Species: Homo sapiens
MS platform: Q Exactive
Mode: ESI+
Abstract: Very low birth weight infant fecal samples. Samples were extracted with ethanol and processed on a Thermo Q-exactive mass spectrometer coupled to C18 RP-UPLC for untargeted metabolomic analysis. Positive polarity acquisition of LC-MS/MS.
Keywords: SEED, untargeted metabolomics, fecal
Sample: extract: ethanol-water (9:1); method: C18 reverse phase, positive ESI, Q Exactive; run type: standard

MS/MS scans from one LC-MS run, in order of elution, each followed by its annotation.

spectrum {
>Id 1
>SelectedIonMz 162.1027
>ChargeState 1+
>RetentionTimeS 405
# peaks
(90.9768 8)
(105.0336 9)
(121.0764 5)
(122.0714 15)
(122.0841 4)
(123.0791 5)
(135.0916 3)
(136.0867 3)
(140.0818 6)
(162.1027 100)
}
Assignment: Composition C9H12N3+; not identified further.
Assigned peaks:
- 121.0764 = C7H9N2+
- 122.0714 = C6H8N3+
- 122.0841 = C7H10N2+•
- 123.0791 = C6H9N3+•
- 135.0916 = C8H11N2+
- 136.0867 = C7H10N3+
- 162.1027 = C9H12N3+ precursor

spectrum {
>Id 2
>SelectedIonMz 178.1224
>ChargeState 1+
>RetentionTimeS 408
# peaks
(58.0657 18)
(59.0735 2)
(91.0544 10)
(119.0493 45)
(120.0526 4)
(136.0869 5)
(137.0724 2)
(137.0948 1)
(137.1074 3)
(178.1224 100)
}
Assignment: Composition C11H16NO+; not identified further.
Candidates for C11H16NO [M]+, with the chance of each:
- (2-formylphenyl)methyl-trimethylazanium, C[N+](C)(C)Cc1ccccc1C=O, p=0.08
- (3-formylphenyl)methyl-trimethylazanium, C[N+](C)(C)Cc1cccc(C=O)c1, p=0.05
- none of these, p=0.87
Assigned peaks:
- 58.0657 = C3H8N+
- 91.0544 = C7H7+
- 119.0493 = C8H7O+
- 178.1224 = C11H16NO+ precursor

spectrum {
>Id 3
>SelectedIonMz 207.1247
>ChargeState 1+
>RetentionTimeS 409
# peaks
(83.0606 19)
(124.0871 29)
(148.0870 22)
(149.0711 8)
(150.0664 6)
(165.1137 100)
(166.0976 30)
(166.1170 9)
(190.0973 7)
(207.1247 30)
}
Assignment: Composition C10H15N4O+; not identified further.
Assigned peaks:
- 83.0606 = C4H7N2+
- 124.0871 = C6H10N3+
- 148.0870 = C8H10N3+
- 149.0711 = C8H9N2O+
- 150.0664 = C7H8N3O+
- 165.1137 = C8H13N4+
- 166.0976 = C8H12N3O+
- 190.0973 = C10H12N3O+
- 207.1247 = C10H15N4O+ precursor

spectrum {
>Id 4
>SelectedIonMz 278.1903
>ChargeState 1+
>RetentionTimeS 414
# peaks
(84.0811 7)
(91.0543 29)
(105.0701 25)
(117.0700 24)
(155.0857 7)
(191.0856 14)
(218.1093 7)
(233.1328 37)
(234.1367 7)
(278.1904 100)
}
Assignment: Composition C20H24N+; not identified further. Class: Dibenzocycloheptenes.
Assigned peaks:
- 84.0811 = C5H10N+
- 91.0543 = C7H7+
- 105.0701 = C8H9+
- 117.0700 = C9H9+
- 155.0857 = C12H11+
- 191.0856 = C15H11+
- 218.1093 = C17H14+•
- 233.1328 = C18H17+
- 278.1904 = C20H24N+ precursor

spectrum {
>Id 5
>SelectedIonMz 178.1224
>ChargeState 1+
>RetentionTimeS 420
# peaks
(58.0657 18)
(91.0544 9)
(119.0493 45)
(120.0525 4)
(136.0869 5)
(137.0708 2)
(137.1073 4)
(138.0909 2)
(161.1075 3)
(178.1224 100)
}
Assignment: Composition C11H16NO+; not identified further.
Candidates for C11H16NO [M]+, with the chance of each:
- (2-formylphenyl)methyl-trimethylazanium, C[N+](C)(C)Cc1ccccc1C=O, p=0.08
- (3-formylphenyl)methyl-trimethylazanium, C[N+](C)(C)Cc1cccc(C=O)c1, p=0.05
- none of these, p=0.87
Assigned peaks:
- 58.0657 = C3H8N+
- 91.0544 = C7H7+
- 119.0493 = C8H7O+
- 138.0909 = C8H12NO+
- 178.1224 = C11H16NO+ precursor

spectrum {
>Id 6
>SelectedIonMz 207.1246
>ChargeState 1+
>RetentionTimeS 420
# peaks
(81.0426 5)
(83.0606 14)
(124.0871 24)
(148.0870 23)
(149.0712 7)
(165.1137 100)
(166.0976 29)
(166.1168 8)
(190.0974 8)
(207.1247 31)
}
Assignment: Likely formula C10H14N4O ([M+H]+, ion C10H15N4O+).
Assigned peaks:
- 83.0606 = C4H7N2+
- 124.0871 = C6H10N3+
- 148.0870 = C8H10N3+
- 149.0712 = C8H9N2O+
- 165.1137 = C8H13N4+
- 166.0976 = C8H12N3O+
- 190.0974 = C10H12N3O+
- 207.1247 = C10H15N4O+ precursor

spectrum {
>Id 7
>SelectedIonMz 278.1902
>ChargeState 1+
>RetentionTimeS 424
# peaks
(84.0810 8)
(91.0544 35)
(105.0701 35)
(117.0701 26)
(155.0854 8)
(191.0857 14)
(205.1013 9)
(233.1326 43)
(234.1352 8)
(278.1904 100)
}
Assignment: Composition C20H24N+; not identified further.
Assigned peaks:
- 84.0810 = C5H10N+
- 91.0544 = C7H7+
- 105.0701 = C8H9+
- 117.0701 = C9H9+
- 155.0854 = C12H11+
- 191.0857 = C15H11+
- 205.1013 = C16H13+
- 233.1326 = C18H17+
- 278.1904 = C20H24N+ precursor

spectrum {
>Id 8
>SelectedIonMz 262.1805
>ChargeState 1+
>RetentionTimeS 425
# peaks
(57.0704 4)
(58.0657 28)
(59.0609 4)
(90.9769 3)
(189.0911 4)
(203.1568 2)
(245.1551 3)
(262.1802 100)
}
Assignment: Composition C16H24NO2+; not identified further.
Assigned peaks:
- 57.0704 = C4H9+
- 58.0657 = C3H8N+
- 189.0911 = C12H13O2+
- 245.1551 = C16H21O2+
- 262.1802 = C16H24NO2+ precursor

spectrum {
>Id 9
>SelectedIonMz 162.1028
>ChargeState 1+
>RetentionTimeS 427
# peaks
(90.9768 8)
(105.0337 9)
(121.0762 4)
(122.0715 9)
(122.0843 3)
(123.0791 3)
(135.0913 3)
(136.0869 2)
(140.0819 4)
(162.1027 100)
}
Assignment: Composition C9H12N3+; not identified further.
Assigned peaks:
- 121.0762 = C7H9N2+
- 122.0715 = C6H8N3+
- 122.0843 = C7H10N2+•
- 123.0791 = C6H9N3+•
- 135.0913 = C8H11N2+
- 136.0869 = C7H10N3+
- 162.1027 = C9H12N3+ precursor

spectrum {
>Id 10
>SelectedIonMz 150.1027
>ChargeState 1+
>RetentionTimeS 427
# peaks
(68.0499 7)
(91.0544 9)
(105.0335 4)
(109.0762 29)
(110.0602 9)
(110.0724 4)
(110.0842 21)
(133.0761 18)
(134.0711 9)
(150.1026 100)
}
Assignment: Composition C8H12N3+; not identified further.
Assigned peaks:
- 68.0499 = C4H6N+
- 91.0544 = C7H7+
- 109.0762 = C6H9N2+
- 110.0724 = C5H8N3+
- 133.0761 = C8H9N2+
- 134.0711 = C7H8N3+
- 150.1026 = C8H12N3+ precursor

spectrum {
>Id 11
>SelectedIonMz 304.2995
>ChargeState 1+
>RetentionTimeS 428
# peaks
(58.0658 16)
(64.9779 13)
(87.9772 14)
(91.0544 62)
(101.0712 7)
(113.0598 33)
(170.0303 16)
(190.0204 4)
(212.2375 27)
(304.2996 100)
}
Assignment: [M]+ of C21H38N: Benzododecinium, CCCCCCCCCCCC[N+](C)(C)Cc1ccccc1, or an isomer much like it.
Candidates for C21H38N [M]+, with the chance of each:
- Benzododecinium, CCCCCCCCCCCC[N+](C)(C)Cc1ccccc1, p=0.95
- none of these, p=0.05
Assigned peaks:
- 58.0658 = C3H8N+
- 91.0544 = C7H7+
- 212.2375 = C14H30N+
- 304.2996 = C21H38N+ precursor

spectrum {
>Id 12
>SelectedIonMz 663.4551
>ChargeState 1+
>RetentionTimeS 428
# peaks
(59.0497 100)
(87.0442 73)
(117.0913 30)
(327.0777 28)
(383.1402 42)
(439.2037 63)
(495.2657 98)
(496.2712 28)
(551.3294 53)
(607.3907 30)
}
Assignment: Level 4: C42H63O4P | [M+H]+.
Assigned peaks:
- 59.0497 = C3H7O+
- 327.0777 = C18H16O4P+
- 383.1402 = C22H24O4P+
- 439.2037 = C26H32O4P+
- 495.2657 = C30H40O4P+
- 551.3294 = C34H48O4P+
- 607.3907 = C38H56O4P+

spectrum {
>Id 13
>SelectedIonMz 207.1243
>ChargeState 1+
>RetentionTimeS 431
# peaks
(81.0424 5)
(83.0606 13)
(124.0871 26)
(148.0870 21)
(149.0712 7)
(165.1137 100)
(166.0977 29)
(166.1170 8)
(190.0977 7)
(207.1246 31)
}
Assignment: Likely formula C10H14N4O ([M+H]+, ion C10H15N4O+).
Assigned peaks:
- 83.0606 = C4H7N2+
- 124.0871 = C6H10N3+
- 148.0870 = C8H10N3+
- 149.0712 = C8H9N2O+
- 165.1137 = C8H13N4+
- 166.0977 = C8H12N3O+
- 190.0977 = C10H12N3O+
- 207.1246 = C10H15N4O+ precursor

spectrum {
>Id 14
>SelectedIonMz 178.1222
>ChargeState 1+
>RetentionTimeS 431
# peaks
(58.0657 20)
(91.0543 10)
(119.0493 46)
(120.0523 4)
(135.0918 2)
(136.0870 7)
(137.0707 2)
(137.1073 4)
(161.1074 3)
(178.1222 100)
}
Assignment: Composition C11H16NO+; not identified further.
Candidates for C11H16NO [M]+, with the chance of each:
- (2-formylphenyl)methyl-trimethylazanium, C[N+](C)(C)Cc1ccccc1C=O, p=0.08
- (3-formylphenyl)methyl-trimethylazanium, C[N+](C)(C)Cc1cccc(C=O)c1, p=0.05
- none of these, p=0.87
Assigned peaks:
- 58.0657 = C3H8N+
- 91.0543 = C7H7+
- 119.0493 = C8H7O+
- 178.1222 = C11H16NO+ precursor

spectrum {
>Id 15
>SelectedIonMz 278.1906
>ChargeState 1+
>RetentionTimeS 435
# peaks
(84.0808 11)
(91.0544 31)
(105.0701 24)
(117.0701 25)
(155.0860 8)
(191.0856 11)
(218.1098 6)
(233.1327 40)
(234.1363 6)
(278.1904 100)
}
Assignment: Composition C20H24N+; not identified further.
Assigned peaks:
- 84.0808 = C5H10N+
- 91.0544 = C7H7+
- 105.0701 = C8H9+
- 117.0701 = C9H9+
- 155.0860 = C12H11+
- 191.0856 = C15H11+
- 218.1098 = C17H14+•
- 233.1327 = C18H17+
- 278.1904 = C20H24N+ precursor

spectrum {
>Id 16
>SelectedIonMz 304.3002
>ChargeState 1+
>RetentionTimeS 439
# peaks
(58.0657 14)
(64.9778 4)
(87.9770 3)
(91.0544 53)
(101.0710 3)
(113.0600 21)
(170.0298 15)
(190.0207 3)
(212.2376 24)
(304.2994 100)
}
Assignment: [M]+ of C21H38N: Benzododecinium, CCCCCCCCCCCC[N+](C)(C)Cc1ccccc1, or an isomer much like it.
Candidates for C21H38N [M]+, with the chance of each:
- Benzododecinium, CCCCCCCCCCCC[N+](C)(C)Cc1ccccc1, p=0.96
- none of these, p=0.04
Assigned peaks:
- 58.0657 = C3H8N+
- 91.0544 = C7H7+
- 212.2376 = C14H30N+
- 304.2994 = C21H38N+ precursor

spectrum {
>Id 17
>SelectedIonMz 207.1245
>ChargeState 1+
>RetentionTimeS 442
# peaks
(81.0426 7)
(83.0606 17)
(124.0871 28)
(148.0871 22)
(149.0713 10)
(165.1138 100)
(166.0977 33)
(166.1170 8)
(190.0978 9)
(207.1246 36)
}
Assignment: Composition C10H15N4O+; not identified further.
Assigned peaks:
- 83.0606 = C4H7N2+
- 124.0871 = C6H10N3+
- 148.0871 = C8H10N3+
- 149.0713 = C8H9N2O+
- 165.1138 = C8H13N4+
- 166.0977 = C8H12N3O+
- 190.0978 = C10H12N3O+
- 207.1246 = C10H15N4O+ precursor

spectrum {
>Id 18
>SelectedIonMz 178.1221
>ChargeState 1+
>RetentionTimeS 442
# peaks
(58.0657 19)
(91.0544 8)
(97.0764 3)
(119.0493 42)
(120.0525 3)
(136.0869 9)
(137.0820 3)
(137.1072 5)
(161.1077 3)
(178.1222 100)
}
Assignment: Composition C11H16NO+; not identified further.
Candidates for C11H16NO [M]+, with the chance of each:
- (2-formylphenyl)methyl-trimethylazanium, C[N+](C)(C)Cc1ccccc1C=O, p=0.08
- (3-formylphenyl)methyl-trimethylazanium, C[N+](C)(C)Cc1cccc(C=O)c1, p=0.05
- none of these, p=0.87
Assigned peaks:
- 58.0657 = C3H8N+
- 91.0544 = C7H7+
- 119.0493 = C8H7O+
- 178.1222 = C11H16NO+ precursor

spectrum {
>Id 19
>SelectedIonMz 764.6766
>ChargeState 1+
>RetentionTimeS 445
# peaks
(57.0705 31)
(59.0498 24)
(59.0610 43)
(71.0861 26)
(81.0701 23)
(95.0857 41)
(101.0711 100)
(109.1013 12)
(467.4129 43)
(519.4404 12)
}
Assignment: [M+NH4]+ of TG 44:2, C47H86O6 (rule-based lipid annotation).
Assigned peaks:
- 57.0705 = C4H9+
- 59.0498 = C3H7O+
- 71.0861 = C5H11+
- 81.0701 = C6H9+
- 95.0857 = C7H11+
- 109.1013 = C8H13+
- 467.4129 = C29H55O4+
- 519.4404 = C33H59O4+

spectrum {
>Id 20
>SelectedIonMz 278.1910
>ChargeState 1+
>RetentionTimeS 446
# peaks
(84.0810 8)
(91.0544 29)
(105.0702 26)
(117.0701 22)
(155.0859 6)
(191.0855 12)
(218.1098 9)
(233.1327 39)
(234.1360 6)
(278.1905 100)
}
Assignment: Composition C20H24N+; not identified further.
Assigned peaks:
- 84.0810 = C5H10N+
- 91.0544 = C7H7+
- 105.0702 = C8H9+
- 117.0701 = C9H9+
- 155.0859 = C12H11+
- 191.0855 = C15H11+
- 218.1098 = C17H14+•
- 233.1327 = C18H17+
- 278.1905 = C20H24N+ precursor

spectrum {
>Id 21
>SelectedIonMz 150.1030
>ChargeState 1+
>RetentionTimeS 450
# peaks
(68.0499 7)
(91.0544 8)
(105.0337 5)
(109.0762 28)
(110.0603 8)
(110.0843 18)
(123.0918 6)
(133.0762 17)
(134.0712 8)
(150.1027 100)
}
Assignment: Composition C8H12N3+; not identified further.
Assigned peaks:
- 68.0499 = C4H6N+
- 91.0544 = C7H7+
- 109.0762 = C6H9N2+
- 123.0918 = C7H11N2+
- 133.0762 = C8H9N2+
- 134.0712 = C7H8N3+
- 150.1027 = C8H12N3+ precursor

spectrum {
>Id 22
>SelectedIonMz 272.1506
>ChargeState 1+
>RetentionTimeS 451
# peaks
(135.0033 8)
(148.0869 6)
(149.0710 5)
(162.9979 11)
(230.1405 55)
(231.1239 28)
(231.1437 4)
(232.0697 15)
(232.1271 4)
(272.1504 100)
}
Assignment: Composition C14H18N5O+; not identified further. This ion alone may not settle the call.
Assigned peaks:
- 148.0869 = C8H10N3+
- 149.0710 = C8H9N2O+
- 230.1405 = C12H16N5+
- 231.1239 = C12H15N4O+
- 272.1504 = C14H18N5O+ precursor

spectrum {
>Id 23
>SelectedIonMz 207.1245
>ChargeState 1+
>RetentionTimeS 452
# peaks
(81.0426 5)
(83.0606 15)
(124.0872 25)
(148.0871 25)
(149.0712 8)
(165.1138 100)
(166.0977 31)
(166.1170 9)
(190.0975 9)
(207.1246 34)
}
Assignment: Composition C10H15N4O+; not identified further.
Assigned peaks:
- 83.0606 = C4H7N2+
- 124.0872 = C6H10N3+
- 148.0871 = C8H10N3+
- 149.0712 = C8H9N2O+
- 165.1138 = C8H13N4+
- 166.0977 = C8H12N3O+
- 190.0975 = C10H12N3O+
- 207.1246 = C10H15N4O+ precursor

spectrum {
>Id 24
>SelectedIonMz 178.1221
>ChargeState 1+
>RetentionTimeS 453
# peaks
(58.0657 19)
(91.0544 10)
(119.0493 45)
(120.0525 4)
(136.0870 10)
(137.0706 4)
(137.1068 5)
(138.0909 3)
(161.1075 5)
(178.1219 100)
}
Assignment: Composition C11H16NO+; not identified further.
Candidates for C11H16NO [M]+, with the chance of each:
- (2-formylphenyl)methyl-trimethylazanium, C[N+](C)(C)Cc1ccccc1C=O, p=0.08
- (3-formylphenyl)methyl-trimethylazanium, C[N+](C)(C)Cc1cccc(C=O)c1, p=0.05
- none of these, p=0.87
Assigned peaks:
- 58.0657 = C3H8N+
- 91.0544 = C7H7+
- 119.0493 = C8H7O+
- 138.0909 = C8H12NO+
- 178.1219 = C11H16NO+ precursor

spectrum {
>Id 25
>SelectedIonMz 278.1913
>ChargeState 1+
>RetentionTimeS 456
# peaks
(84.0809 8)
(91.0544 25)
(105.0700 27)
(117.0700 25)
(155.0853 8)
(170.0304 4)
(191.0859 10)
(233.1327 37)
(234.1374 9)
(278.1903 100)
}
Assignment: Composition C20H24N+; not identified further. Class: Dibenzocycloheptenes.
Assigned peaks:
- 84.0809 = C5H10N+
- 91.0544 = C7H7+
- 105.0700 = C8H9+
- 117.0700 = C9H9+
- 155.0853 = C12H11+
- 191.0859 = C15H11+
- 233.1327 = C18H17+
- 278.1903 = C20H24N+ precursor

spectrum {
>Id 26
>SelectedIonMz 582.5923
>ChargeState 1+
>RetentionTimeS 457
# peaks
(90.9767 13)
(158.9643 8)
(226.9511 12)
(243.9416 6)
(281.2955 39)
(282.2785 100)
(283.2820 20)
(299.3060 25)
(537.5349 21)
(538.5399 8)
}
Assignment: Composition C36H76N3O2+; not identified further. This ion alone may not settle the call.
Assigned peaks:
- 281.2955 = C18H37N2+
- 282.2785 = C18H36NO+
- 299.3060 = C18H39N2O+
- 537.5349 = C34H69N2O2+

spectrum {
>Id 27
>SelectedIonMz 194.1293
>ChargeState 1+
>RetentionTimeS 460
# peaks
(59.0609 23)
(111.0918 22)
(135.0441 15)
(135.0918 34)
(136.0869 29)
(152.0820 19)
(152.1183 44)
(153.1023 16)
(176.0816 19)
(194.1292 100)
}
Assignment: Composition C10H16N3O+; not identified further.
Assigned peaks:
- 59.0609 = C2H7N2+
- 111.0918 = C6H11N2+
- 135.0918 = C8H11N2+
- 136.0869 = C7H10N3+
- 152.0820 = C7H10N3O+
- 152.1183 = C8H14N3+
- 153.1023 = C8H13N2O+
- 194.1292 = C10H16N3O+ precursor

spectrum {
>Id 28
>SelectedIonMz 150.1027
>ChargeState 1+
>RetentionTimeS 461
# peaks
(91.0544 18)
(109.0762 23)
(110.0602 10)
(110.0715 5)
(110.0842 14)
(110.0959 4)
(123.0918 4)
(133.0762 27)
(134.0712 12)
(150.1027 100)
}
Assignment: Composition C8H12N3+; not identified further.
Assigned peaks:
- 91.0544 = C7H7+
- 109.0762 = C6H9N2+
- 110.0715 = C5H8N3+
- 110.0959 = C7H12N+
- 123.0918 = C7H11N2+
- 133.0762 = C8H9N2+
- 134.0712 = C7H8N3+
- 150.1027 = C8H12N3+ precursor

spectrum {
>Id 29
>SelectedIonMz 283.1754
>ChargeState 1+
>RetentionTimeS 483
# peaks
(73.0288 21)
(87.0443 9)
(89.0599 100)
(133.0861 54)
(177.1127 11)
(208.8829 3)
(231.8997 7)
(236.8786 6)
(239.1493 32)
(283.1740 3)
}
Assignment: [M+H]+ of C12H26O7. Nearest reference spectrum Hexaethylene glycol, C(COCCOCCOCCOCCO)OCCO; the fit is partial, so an isomer is as likely.
Assigned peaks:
- 87.0443 = C4H7O2+
- 89.0599 = C4H9O2+
- 133.0861 = C6H13O3+
- 177.1127 = C8H17O4+
- 239.1493 = C10H23O6+
- 283.1740 = C12H27O7+ precursor

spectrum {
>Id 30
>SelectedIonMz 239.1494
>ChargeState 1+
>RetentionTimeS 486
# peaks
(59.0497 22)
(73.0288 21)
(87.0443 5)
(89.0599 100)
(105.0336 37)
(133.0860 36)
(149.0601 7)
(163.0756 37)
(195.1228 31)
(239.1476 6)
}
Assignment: Composition C10H23O6+; not identified further. May be an in-source fragment.
Assigned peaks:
- 59.0497 = C3H7O+
- 73.0288 = C3H5O2+
- 87.0443 = C4H7O2+
- 89.0599 = C4H9O2+
- 105.0336 = C7H5O+
- 133.0860 = C6H13O3+
- 195.1228 = C8H19O5+
- 239.1476 = C10H23O6+ precursor
